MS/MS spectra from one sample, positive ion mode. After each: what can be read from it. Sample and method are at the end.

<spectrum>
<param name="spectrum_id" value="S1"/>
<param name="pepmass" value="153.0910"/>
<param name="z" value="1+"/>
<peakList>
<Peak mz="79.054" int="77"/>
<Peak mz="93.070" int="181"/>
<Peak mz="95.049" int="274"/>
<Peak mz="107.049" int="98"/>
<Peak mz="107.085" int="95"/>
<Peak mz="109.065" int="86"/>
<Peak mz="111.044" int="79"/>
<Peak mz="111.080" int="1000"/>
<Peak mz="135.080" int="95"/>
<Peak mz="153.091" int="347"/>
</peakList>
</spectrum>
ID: The ion is C9H13O2+. Retention 0.6 min.
Annotated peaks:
m/z 79.054 C6H7+ (loss of C3H6O2)
m/z 93.070 C7H9+ (loss of C2H4O2)
m/z 95.049 C6H7O+ (loss of C3H6O)
m/z 107.049 C7H7O+ (loss of C2H6O)
m/z 107.085 C8H11+ (loss of CH2O2)
m/z 109.065 C7H9O+ (loss of C2H4O)
m/z 111.044 C6H7O2+ (loss of C3H6)
m/z 111.080 C7H11O+ (loss of C2H2O)
m/z 153.091 C9H13O2+ (precursor)

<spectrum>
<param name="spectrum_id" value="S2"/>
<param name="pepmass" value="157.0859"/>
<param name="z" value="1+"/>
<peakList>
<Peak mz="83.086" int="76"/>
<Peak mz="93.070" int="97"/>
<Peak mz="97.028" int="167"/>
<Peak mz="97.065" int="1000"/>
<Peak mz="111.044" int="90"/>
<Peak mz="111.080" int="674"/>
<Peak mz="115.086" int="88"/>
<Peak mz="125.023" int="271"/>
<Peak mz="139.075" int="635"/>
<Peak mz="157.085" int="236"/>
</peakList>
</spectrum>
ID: The ion is C8H13O3+. Retention 0.4 min.
Annotated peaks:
m/z 83.086 C6H11+ (loss of C2H2O3)
m/z 93.070 C7H9+ (loss of CH2O2 + H2O)
m/z 97.028 C5H5O2+ (loss of C3H8O)
m/z 97.065 C6H9O+ (loss of C2H4O2)
m/z 111.044 C6H7O2+ (loss of C2H6O)
m/z 111.080 C7H11O+ (loss of CH2O2)
m/z 139.075 C8H11O2+ (loss of H2O)
m/z 157.085 C8H13O3+ (precursor)

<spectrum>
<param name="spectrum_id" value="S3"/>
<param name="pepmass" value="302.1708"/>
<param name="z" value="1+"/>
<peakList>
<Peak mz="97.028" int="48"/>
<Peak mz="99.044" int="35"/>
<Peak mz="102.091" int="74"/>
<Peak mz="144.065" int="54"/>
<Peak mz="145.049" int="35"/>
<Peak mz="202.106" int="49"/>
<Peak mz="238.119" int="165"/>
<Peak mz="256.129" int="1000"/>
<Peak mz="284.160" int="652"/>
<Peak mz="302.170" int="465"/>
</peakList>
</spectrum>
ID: Level 4: C13H23N3O5 | [M+H]+. Retention 0.5 min.
Annotated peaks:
m/z 97.028 C5H5O2+
m/z 102.091 C5H12NO+
m/z 144.065 C6H10NO3+ (loss of C7H14N2O2)
m/z 202.106 C9H16NO4+ (loss of C4H8N2O)
m/z 238.119 C11H16N3O3+ (loss of C2H8O2)
m/z 256.129 C11H18N3O4+ (loss of C2H6O)
m/z 284.160 C13H22N3O4+ (loss of H2O)
m/z 302.170 C13H24N3O5+ (precursor)

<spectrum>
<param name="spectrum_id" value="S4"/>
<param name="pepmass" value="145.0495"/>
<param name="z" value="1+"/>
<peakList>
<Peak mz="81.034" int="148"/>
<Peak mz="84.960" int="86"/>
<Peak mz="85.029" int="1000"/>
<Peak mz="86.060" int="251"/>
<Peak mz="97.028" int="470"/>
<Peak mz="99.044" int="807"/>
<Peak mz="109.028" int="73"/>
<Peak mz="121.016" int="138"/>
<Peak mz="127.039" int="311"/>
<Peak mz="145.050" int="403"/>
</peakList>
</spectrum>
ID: The ion is C6H9O4+. Retention 0.4 min.
Annotated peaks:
m/z 81.034 C5H5O+ (loss of CH2O2 + H2O)
m/z 85.029 C4H5O2+ (loss of C2H4O2)
m/z 97.028 C5H5O2+ (loss of CH4O2)
m/z 99.044 C5H7O2+ (loss of CH2O2)
m/z 109.028 C6H5O2+ (loss of 2 H2O)
m/z 127.039 C6H7O3+ (loss of H2O)
m/z 145.050 C6H9O4+ (precursor)

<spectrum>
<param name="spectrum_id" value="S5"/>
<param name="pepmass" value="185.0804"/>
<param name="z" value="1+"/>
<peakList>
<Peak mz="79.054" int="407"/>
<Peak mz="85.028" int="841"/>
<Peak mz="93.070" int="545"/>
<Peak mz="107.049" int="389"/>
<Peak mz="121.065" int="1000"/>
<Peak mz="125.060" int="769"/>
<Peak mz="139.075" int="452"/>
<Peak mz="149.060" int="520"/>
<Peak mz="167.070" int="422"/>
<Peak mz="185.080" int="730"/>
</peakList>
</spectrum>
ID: The ion is C9H13O4+. Retention 0.6 min.
Annotated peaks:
m/z 79.054 C6H7+ (loss of C3H6O4)
m/z 85.028 C4H5O2+ (loss of C5H8O2)
m/z 93.070 C7H9+ (loss of C2H4O4)
m/z 107.049 C7H7O+ (loss of C2H6O3)
m/z 121.065 C8H9O+ (loss of CH2O2 + H2O)
m/z 125.060 C7H9O2+ (loss of C2H4O2)
m/z 139.075 C8H11O2+ (loss of CH2O2)
m/z 149.060 C9H9O2+ (loss of 2 H2O)
m/z 167.070 C9H11O3+ (loss of H2O)
m/z 185.080 C9H13O4+ (precursor)

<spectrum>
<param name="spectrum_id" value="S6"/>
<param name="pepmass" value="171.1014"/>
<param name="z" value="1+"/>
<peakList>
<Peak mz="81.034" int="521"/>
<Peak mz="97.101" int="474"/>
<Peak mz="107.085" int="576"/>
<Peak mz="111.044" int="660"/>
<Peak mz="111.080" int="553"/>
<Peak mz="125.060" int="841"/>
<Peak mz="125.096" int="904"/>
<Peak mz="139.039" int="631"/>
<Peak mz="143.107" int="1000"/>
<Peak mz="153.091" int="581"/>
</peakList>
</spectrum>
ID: C9H15O3+; most likely C9H14O3 as [M+H]+. No structure assigned. Retention 0.5 min.
Annotated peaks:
m/z 81.034 C5H5O+ (loss of C4H10O2)
m/z 97.101 C7H13+ (loss of C2H2O3)
m/z 107.085 C8H11+ (loss of CH2O2 + H2O)
m/z 111.044 C6H7O2+ (loss of C3H8O)
m/z 111.080 C7H11O+ (loss of C2H4O2)
m/z 125.060 C7H9O2+ (loss of C2H6O)
m/z 143.107 C8H15O2+ (loss of CO)
m/z 153.091 C9H13O2+ (loss of H2O)

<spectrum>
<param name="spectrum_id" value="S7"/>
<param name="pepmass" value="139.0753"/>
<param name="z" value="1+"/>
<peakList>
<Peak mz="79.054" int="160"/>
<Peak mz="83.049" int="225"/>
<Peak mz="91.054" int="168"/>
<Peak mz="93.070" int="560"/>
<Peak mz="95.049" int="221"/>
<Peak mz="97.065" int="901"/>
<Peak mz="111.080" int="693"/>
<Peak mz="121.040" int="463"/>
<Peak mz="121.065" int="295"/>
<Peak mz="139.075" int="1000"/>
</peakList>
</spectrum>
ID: The ion is C8H11O2+. Retention 0.5 min.
Annotated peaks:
m/z 79.054 C6H7+ (loss of C2H4O2)
m/z 83.049 C5H7O+ (loss of C3H4O)
m/z 91.054 C7H7+ (loss of CH4O2)
m/z 93.070 C7H9+ (loss of CH2O2)
m/z 95.049 C6H7O+ (loss of C2H4O)
m/z 97.065 C6H9O+ (loss of C2H2O)
m/z 111.080 C7H11O+ (loss of CO)
m/z 121.065 C8H9O+ (loss of H2O)
m/z 139.075 C8H11O2+ (precursor)

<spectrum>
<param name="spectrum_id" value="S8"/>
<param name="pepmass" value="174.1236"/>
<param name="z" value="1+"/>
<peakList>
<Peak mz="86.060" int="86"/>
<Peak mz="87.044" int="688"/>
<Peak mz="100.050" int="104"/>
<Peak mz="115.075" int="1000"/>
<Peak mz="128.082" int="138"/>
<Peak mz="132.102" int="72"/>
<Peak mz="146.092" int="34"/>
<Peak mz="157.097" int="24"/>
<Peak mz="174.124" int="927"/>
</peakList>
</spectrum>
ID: C7H16N3O2+; most likely C7H15N3O2 as [M+H]+. No structure assigned. Retention 0.7 min.
Annotated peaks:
m/z 86.060 C4H8NO+ (loss of C3H8N2O)
m/z 87.044 C4H7O2+ (loss of C3H9N3)
m/z 100.050 C3H6N3O+ (loss of C4H10O)
m/z 115.075 C6H11O2+ (loss of CH5N3)
m/z 128.082 C5H10N3O+ (loss of C2H6O)
m/z 132.102 C6H14NO2+ (loss of CH2N2)
m/z 174.124 C7H16N3O2+ (precursor)
Chance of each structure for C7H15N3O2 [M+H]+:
ethyl 4-(diaminomethylideneamino)butanoate, CCOC(=O)CCCNC(=N)N (in silico), p=17%
none of these, p=83%

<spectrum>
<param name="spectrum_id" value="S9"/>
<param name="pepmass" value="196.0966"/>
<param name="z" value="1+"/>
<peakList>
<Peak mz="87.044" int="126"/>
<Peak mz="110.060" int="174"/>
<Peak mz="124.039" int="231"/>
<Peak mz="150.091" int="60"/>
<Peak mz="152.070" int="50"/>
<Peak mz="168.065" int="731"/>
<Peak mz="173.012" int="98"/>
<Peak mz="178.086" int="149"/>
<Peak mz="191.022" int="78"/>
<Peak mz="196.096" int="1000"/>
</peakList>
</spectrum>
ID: The ion is C10H14NO3+. Retention 0.4 min.
Annotated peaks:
m/z 87.044 C4H7O2+ (loss of C6H7NO)
m/z 110.060 C6H8NO+ (loss of C4H6O2)
m/z 124.039 C6H6NO2+ (loss of C4H8O)
m/z 150.091 C9H12NO+ (loss of CH2O2)
m/z 152.070 C8H10NO2+ (loss of C2H4O)
m/z 168.065 C8H10NO3+ (loss of C2H4)
m/z 178.086 C10H12NO2+ (loss of H2O)
m/z 196.096 C10H14NO3+ (precursor)

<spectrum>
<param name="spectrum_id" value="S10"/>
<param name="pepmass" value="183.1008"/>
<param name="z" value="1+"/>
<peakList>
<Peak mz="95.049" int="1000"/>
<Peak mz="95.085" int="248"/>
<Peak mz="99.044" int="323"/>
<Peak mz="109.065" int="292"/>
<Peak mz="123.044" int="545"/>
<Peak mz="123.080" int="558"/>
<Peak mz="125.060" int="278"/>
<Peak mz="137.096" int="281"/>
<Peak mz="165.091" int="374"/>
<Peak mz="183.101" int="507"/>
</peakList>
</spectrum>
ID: C10H15O3+; most likely C10H14O3 as [M+H]+. No structure assigned. Retention 0.5 min.
Annotated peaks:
m/z 95.049 C6H7O+ (loss of C4H8O2)
m/z 95.085 C7H11+ (loss of C3H4O3)
m/z 99.044 C5H7O2+ (loss of C5H8O)
m/z 109.065 C7H9O+ (loss of C3H6O2)
m/z 123.044 C7H7O2+ (loss of C3H8O)
m/z 123.080 C8H11O+ (loss of C2H4O2)
m/z 125.060 C7H9O2+ (loss of C3H6O)
m/z 137.096 C9H13O+ (loss of CH2O2)
m/z 165.091 C10H13O2+ (loss of H2O)
m/z 183.101 C10H15O3+ (precursor)

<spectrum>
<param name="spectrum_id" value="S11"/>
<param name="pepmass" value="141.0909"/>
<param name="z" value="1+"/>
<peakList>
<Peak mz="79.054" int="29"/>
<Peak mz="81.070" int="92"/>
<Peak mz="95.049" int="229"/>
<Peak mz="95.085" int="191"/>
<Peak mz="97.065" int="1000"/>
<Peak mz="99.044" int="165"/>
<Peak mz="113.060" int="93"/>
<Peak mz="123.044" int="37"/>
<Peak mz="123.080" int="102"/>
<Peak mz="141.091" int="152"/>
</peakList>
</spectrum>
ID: The ion is C8H13O2+. Retention 0.7 min.
Annotated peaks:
m/z 81.070 C6H9+ (loss of C2H4O2)
m/z 95.049 C6H7O+ (loss of C2H6O)
m/z 95.085 C7H11+ (loss of CH2O2)
m/z 97.065 C6H9O+ (loss of C2H4O)
m/z 99.044 C5H7O2+ (loss of C3H6)
m/z 113.060 C6H9O2+ (loss of C2H4)
m/z 123.080 C8H11O+ (loss of H2O)
m/z 141.091 C8H13O2+ (precursor)

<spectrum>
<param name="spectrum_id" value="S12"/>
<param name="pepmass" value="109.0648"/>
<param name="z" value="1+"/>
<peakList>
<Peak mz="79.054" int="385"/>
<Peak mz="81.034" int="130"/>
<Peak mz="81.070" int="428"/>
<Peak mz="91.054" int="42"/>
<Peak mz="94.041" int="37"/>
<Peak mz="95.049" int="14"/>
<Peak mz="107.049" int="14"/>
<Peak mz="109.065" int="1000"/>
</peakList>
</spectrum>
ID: The ion is C7H9O+. Retention 0.8 min.
Annotated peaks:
m/z 79.054 C6H7+ (loss of CH2O)
m/z 81.034 C5H5O+ (loss of C2H4)
m/z 81.070 C6H9+ (loss of CO)
m/z 91.054 C7H7+ (loss of H2O)
m/z 109.065 C7H9O+ (precursor)

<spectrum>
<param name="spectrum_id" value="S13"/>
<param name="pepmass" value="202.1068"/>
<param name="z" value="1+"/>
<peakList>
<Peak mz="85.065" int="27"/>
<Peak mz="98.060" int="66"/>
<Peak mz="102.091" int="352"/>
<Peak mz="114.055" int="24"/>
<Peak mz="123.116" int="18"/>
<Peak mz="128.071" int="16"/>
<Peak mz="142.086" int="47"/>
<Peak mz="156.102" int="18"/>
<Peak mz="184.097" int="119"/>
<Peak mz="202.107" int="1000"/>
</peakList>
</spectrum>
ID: The ion is C9H16NO4+. Retention 0.5 min.
Annotated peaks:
m/z 85.065 C5H9O+ (loss of C4H7NO3)
m/z 98.060 C5H8NO+ (loss of C4H8O3)
m/z 102.091 C5H12NO+ (loss of C4H4O3)
m/z 114.055 C5H8NO2+ (loss of C4H8O2)
m/z 128.071 C6H10NO2+ (loss of C3H6O2)
m/z 142.086 C7H12NO2+ (loss of C2H4O2)
m/z 156.102 C8H14NO2+ (loss of CH2O2)
m/z 184.097 C9H14NO3+ (loss of H2O)
m/z 202.107 C9H16NO4+ (precursor)

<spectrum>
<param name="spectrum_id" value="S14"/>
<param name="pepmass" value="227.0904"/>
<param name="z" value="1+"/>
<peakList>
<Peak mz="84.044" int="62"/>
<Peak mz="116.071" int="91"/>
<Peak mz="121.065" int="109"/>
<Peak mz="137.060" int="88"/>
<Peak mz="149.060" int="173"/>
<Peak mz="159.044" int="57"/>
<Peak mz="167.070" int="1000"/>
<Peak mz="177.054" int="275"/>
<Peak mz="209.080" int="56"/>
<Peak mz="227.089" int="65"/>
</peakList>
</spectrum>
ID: C11H15O5+; most likely C11H14O5 as [M+H]+. No structure assigned. Retention 0.5 min.
Annotated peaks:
m/z 121.065 C8H9O+ (loss of C3H6O4)
m/z 137.060 C8H9O2+ (loss of C3H6O3)
m/z 149.060 C9H9O2+ (loss of C2H6O3)
m/z 159.044 C10H7O2+ (loss of CH8O3)
m/z 167.070 C9H11O3+ (loss of C2H4O2)
m/z 177.054 C10H9O3+ (loss of CH6O2)
m/z 209.080 C11H13O4+ (loss of H2O)
m/z 227.089 C11H15O5+ (precursor)

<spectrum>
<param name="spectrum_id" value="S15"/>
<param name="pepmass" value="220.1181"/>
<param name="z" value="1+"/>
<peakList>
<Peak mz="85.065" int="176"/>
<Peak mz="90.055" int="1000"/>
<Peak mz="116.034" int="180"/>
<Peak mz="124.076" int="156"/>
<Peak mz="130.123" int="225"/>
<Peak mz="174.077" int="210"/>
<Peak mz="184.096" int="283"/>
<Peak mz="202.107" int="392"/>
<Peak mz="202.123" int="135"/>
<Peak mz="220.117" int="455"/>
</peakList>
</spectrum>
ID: Tentative: pantothenic acid (C9H17NO5, [M+H]+), CC(C)(CO)C(O)C(=O)NCCC(=O)O, or a close isomer. Retention 0.6 min.
Annotated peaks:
m/z 85.065 C5H9O+ (loss of C4H9NO4)
m/z 90.055 C3H8NO2+ (loss of C6H10O3)
m/z 116.034 C4H6NO3+ (loss of C5H12O2)
m/z 124.076 C7H10NO+ (loss of C2H8O4)
m/z 184.096 C9H14NO3+ (loss of 2 H2O)
m/z 202.107 C9H16NO4+ (loss of H2O)
m/z 220.117 C9H18NO5+ (precursor)

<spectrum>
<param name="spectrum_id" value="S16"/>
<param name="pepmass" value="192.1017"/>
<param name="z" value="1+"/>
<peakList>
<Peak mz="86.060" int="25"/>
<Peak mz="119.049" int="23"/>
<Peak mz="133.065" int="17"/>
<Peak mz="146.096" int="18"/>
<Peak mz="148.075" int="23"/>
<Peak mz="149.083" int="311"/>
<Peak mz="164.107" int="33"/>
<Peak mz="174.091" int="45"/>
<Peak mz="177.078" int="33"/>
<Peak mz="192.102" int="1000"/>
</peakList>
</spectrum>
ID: The ion is C11H14NO2+. Retention 0.6 min.
Annotated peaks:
m/z 86.060 C4H8NO+ (loss of C7H6O)
m/z 119.049 C8H7O+ (loss of C3H7NO)
m/z 133.065 C9H9O+ (loss of C2H5NO)
m/z 146.096 C10H12N+ (loss of CH2O2)
m/z 148.075 C9H10NO+ (loss of C2H4O)
m/z 149.083 C9H11NO+•
m/z 164.107 C10H14NO+ (loss of CO)
m/z 174.091 C11H12NO+ (loss of H2O)
m/z 177.078 C10H11NO2+•
m/z 192.102 C11H14NO2+ (precursor)

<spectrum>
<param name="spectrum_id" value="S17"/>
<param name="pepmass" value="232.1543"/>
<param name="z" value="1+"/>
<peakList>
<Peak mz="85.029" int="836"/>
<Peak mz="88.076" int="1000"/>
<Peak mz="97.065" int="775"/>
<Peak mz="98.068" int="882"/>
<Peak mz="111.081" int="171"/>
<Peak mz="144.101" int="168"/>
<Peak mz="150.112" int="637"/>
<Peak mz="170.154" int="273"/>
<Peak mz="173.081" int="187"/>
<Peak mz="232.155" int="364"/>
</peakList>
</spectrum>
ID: Level 3: CAR 4:0 | C11H21NO4 | [M+H]+. Retention 0.8 min.
Annotated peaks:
m/z 85.029 C4H5O2+ (loss of C7H17NO2)
m/z 88.076 C4H10NO+ (loss of C7H12O3)
m/z 97.065 C6H9O+ (loss of C5H13NO3)
m/z 111.081 C7H11O+ (loss of C4H11NO3)
m/z 144.101 C7H14NO2+ (loss of C4H8O2)
m/z 150.112 C6H16NO3+ (loss of C5H6O)
m/z 170.154 C10H20NO+ (loss of CH2O3)
m/z 173.081 C8H13O4+ (loss of C3H9N)
m/z 232.155 C11H22NO4+ (precursor)

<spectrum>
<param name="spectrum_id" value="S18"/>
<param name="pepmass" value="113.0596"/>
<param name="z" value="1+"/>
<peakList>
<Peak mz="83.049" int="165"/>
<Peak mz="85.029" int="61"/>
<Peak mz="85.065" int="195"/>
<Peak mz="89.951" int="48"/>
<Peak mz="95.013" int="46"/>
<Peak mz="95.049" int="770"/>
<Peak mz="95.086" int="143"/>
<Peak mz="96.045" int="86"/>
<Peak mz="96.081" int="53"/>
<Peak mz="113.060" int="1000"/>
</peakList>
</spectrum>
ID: C6H9O2+; most likely C6H8O2 as [M+H]+. No structure assigned. Retention 0.6 min.
Annotated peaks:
m/z 83.049 C5H7O+ (loss of CH2O)
m/z 85.029 C4H5O2+ (loss of C2H4)
m/z 85.065 C5H9O+ (loss of CO)
m/z 95.049 C6H7O+ (loss of H2O)
m/z 113.060 C6H9O2+ (precursor)
Chance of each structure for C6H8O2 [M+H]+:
3-Methyl-1,2-cyclopentanedione, CC1CCC(=O)C1=O, p=12%
4-methyl-2-oxopent-3-enal, CC(C)=CC(=O)C=O, p=6%
2-methylpent-2-enedial, CC(C=O)=CCC=O, p=3%
none of these, p=79%

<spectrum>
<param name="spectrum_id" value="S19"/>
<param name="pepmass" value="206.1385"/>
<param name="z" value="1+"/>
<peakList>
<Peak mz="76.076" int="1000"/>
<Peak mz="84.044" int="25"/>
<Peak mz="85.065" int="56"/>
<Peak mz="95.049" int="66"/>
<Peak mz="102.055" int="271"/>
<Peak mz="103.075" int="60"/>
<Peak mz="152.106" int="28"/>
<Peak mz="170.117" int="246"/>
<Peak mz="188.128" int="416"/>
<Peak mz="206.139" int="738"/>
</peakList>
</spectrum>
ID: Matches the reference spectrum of Dexpanthenol. Formula C9H19NO4, ion [M+H]+, structure CC(C)(CO)C(O)C(=O)NCCCO. Retention 0.6 min.
Annotated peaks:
m/z 76.076 C3H10NO+ (loss of C6H10O3)
m/z 84.044 C4H6NO+ (loss of C5H14O3)
m/z 85.065 C5H9O+ (loss of C4H11NO3)
m/z 95.049 C6H7O+ (loss of C3H13NO3)
m/z 102.055 C4H8NO2+ from *C(=O)NCCCO
m/z 103.075 C5H11O2+ from *C(O)C(C)(C)CO
m/z 152.106 C9H14NO+ (loss of 3 H2O)
m/z 170.117 C9H16NO2+ (loss of 2 H2O)
m/z 188.128 C9H18NO3+ (loss of H2O)
m/z 206.139 C9H20NO4+ (precursor)

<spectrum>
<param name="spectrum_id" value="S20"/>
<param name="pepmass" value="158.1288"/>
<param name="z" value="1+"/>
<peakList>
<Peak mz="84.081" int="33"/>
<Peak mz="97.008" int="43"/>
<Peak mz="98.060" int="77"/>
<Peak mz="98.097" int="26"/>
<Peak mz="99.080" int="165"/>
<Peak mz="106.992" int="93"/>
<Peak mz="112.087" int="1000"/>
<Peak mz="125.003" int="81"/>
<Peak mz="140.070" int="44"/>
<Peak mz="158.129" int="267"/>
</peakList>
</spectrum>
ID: The ion is C7H16N3O+. Retention 0.6 min.
Annotated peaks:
m/z 98.060 C5H8NO+ (loss of C2H8N2)
m/z 99.080 C6H11O+ (loss of CH5N3)
m/z 112.087 C5H10N3+ (loss of C2H6O)
m/z 158.129 C7H16N3O+ (precursor)

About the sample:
Organism listed for the study: Homo sapiens
Acquired on: Q Exactive
Setting: house
Extract: ethanol
Material: surface swab
Title: Homechem LCMS data
Accession: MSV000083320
